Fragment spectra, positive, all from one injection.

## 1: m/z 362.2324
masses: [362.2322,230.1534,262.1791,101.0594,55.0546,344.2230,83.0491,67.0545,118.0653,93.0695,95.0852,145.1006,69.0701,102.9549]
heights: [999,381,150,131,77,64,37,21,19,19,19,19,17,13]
ann: ["C21H32NO4+ precursor","C15H20NO+","C16H24NO2+","C5H9O2+","C4H7+","C21H30NO3+ loss of H2O","C5H7O+","C5H7+","C8H8N+","C7H9+","C7H11+","C11H13+","C5H9+",null]
Result: The ion is C21H32NO4+. Confidence 0.99. tR 246 s.

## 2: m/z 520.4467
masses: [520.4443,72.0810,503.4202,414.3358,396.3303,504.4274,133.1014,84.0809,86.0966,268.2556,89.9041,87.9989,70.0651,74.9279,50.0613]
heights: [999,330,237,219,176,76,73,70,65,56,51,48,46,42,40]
ann: ["C31H58N3O3+ precursor","C4H10N+","C31H55N2O3+ loss of NH3",null,null,"C31H56N2O3+•","C10H13+","C5H10N+","C5H12N+",null,null,null,"C4H8N+",null,null]
Result: Ion C31H58N3O3+, likely [M+H]+ of C31H57N3O3; structure open. Confidence 0.94. tR 250 s.
Possible structures for C31H57N3O3 [M+H]+ (probability): CC(CCC(=O)NCCCNCCCCN)C1CCC2C3CC(O)C4CC(O)CCC4(C)C3CCC12C (in silico) (0.07); CC(CCC(=O)NCCCCNCCCN)C1CCC2C3CCC4CC(O)CCC4(C)C3CC(O)C12C (in silico) (0.05); none of these (0.88)

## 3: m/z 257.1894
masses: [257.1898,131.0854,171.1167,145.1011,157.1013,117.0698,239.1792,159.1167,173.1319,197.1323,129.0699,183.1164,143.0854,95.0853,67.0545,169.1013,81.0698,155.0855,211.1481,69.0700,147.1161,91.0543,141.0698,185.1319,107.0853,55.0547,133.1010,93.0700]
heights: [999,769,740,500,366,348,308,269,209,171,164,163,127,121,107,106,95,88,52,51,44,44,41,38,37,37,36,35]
ann: ["C18H25O+ precursor","C10H11+","C13H15+ loss of C5H10O","C11H13+","C12H13+","C9H9+","C18H23+ loss of H2O","C12H15+ loss of C6H10O","C13H17+ loss of C5H8O","C15H17+ loss of C3H8O","C10H9+","C14H15+ loss of C4H10O","C11H11+","C7H11+","C5H7+","C13H13+ loss of C5H12O","C6H9+","C12H11+","C16H19+ loss of C2H6O","C5H9+","C11H15+","C7H7+","C11H9+","C14H17+ loss of C4H8O","C8H11+","C4H7+","C10H13+","C7H9+"]
Result: The ion is C18H25O+. Confidence 1.00. tR 257 s.

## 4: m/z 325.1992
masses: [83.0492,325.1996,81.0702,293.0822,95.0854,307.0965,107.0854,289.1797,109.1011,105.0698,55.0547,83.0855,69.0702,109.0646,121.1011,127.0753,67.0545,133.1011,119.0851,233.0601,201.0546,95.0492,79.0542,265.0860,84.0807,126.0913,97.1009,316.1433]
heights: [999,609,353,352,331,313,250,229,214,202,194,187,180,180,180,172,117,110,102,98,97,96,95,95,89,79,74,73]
ann: ["C5H7O+","C18H29O5+ precursor","C6H9+",null,"C7H11+",null,"C8H11+","C18H25O3+ loss of 2 H2O","C8H13+","C8H9+","C4H7+","C6H11+","C5H9+","C7H9O+","C9H13+","C7H11O2+","C5H7+","C10H13+","C9H11+",null,null,"C6H7O+","C6H7+",null,null,null,"C7H13+",null]
Result: The ion is C18H29O5+. Confidence 1.00. tR 231 s.

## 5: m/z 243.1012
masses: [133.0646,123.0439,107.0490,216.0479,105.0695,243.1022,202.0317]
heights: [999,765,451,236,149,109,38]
ann: ["C9H9O+","C7H7O2+","C7H7O+",null,"C8H9+","C15H15O3+ precursor",null]
Result: The ion is C15H15O3+. Confidence 1.00. tR 251 s.

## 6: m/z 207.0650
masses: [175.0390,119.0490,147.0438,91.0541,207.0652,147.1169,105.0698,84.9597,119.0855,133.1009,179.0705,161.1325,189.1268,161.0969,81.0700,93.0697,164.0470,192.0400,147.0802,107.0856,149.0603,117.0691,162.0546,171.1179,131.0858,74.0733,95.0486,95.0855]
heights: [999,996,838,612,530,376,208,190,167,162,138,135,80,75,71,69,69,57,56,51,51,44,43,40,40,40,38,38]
ann: ["C10H7O3+ loss of CH4O","C8H7O+ loss of C3H4O3","C9H7O2+ loss of C2H4O2","C7H7+","C11H11O4+ precursor",null,"C8H9+",null,"C9H11+ loss of C2O4",null,"C10H11O3+ loss of CO",null,null,null,null,"C7H9+",null,null,null,"C8H11+ loss of C3O4","C9H9O2+ loss of C2H2O2","C9H9+ loss of C2H2O4",null,null,null,null,null,null]
Result: The ion is C11H11O4+. Confidence 1.00. tR 238 s.

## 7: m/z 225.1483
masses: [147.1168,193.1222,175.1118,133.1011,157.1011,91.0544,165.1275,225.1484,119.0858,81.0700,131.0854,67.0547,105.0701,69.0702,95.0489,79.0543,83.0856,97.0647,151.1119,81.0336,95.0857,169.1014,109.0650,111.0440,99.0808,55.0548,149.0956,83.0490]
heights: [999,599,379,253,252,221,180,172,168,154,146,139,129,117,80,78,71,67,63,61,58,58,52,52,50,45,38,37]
ann: ["C11H15+ loss of C2H6O3","C12H17O2+ loss of CH4O","C12H15O+ loss of CH6O2","C10H13+ loss of C3H8O3","C12H13+ loss of CH8O3","C7H7+","C11H17O+ loss of C2H4O2","C13H21O3+ precursor","C9H11+","C6H9+","C10H11+ loss of C3H10O3","C5H7+","C8H9+","C5H9+","C6H7O+","C6H7+","C6H11+","C6H9O+","C10H15O+ loss of C3H6O2","C5H5O+","C7H11+",null,"C7H9O+","C6H7O2+","C6H11O+","C4H7+",null,null]
Result: Ion C13H21O3+, likely [M+H]+ of C13H20O3; structure open. Confidence 0.76. tR 237 s.
Possible structures for C13H20O3 [M+H]+ (probability): Methyl jasmonate, CCC=CCC1C(=O)CCC1CC(=O)OC (0.07); methyl 7-(5-oxocyclopenten-1-yl)heptanoate, COC(=O)CCCCCCC1=CCCC1=O (0.07); none of these (0.86)

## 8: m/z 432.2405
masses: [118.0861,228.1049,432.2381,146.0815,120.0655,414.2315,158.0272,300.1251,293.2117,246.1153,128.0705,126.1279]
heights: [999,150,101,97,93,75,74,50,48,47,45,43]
ann: ["C5H12NO2+","C11H18NO2S+","C21H38NO6S+ precursor","C6H12NO3+","C4H10NO3+","C21H36NO5S+ loss of H2O","C6H8NO2S+","C14H22NO4S+","C18H29O3+","C11H20NO3S+","C6H10NO2+","C8H16N+"]
Result: Level 4: C21H37NO6S | [M+H]+. tR 240 s.

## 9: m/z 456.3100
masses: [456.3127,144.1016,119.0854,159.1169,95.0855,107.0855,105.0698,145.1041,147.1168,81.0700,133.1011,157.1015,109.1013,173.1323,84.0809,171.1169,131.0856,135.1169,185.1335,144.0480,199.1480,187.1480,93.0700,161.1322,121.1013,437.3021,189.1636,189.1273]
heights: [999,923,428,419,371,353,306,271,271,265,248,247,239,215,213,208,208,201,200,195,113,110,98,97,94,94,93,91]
ann: ["C28H42NO4+ precursor","C7H14NO2+","C9H11+","C12H15+","C7H11+","C8H11+","C8H9+",null,"C11H15+","C6H9+","C10H13+","C12H13+","C8H13+","C13H17+","C5H10N+","C13H15+","C10H11+","C10H15+",null,null,"C15H19+","C14H19+","C7H9+","C12H17+","C9H13+",null,"C14H21+","C13H17O+"]
Result: The ion is C28H42NO4+. Confidence 0.92. tR 241 s.

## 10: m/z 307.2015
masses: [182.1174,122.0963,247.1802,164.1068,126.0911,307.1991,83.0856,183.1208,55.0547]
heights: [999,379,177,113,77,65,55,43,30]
ann: ["C10H16NO2+","C8H12N+","C15H23N2O+ loss of C2H4O2","C10H14NO+","C7H12NO+","C17H27N2O3+ precursor","C6H11+",null,null]
Result: Best ion formula, uncertain: C17H27N2O3+. Confidence 0.51. tR 245 s.

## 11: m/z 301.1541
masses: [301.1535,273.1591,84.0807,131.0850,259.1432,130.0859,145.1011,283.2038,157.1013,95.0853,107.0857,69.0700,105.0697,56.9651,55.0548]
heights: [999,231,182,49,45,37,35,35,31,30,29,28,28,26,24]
ann: ["C17H21N2O3+ precursor","C16H21N2O2+ loss of CO","C5H10N+","C10H11+","C15H19N2O2+ loss of C2H2O","C6H12NO2+","C11H13+",null,"C12H13+","C7H11+","C8H11+","C5H9+","C8H9+",null,"C4H7+"]
Result: Best ion formula, uncertain: C17H21N2O3+. Confidence 0.82. tR 249 s.

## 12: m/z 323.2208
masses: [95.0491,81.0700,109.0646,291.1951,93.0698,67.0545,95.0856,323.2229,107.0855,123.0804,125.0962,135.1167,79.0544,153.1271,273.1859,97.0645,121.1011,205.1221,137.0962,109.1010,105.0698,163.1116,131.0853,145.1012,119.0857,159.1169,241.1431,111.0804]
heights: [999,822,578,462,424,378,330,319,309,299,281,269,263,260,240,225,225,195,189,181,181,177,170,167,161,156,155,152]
ann: ["C6H7O+","C6H9+","C7H9O+",null,"C7H9+","C5H7+","C7H11+","C19H31O4+ precursor","C8H11+","C8H11O+","C8H13O+","C10H15+","C6H7+","C10H17O+",null,"C6H9O+","C9H13+",null,"C9H13O+","C8H13+","C8H9+","C11H15O+","C10H11+","C11H13+","C9H11+","C12H15+",null,"C7H11O+"]
Result: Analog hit: FA 18:3;O2 | [M+H-H2O]+ | delta +30.0106 | +CH2O. Ion formula C19H31O4+. The formula is firmer than the structure. tR 244 s.

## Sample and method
Source: Mus musculus
Mass spectrometer: Q Exactive
Study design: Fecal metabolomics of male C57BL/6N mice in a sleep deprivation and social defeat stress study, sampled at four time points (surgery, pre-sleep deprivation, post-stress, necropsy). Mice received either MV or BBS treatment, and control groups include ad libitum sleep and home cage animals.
Extract: methanol-water (1:1)
Strain: C57BL/6N
Sleep: sleep deprivation
Method: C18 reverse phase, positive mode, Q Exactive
Latitude and longitude as deposited: 42.06 N, 87.67 W
Treatment: MV
Material: stool
Time: post stress
Study: ONR Primary - Stool
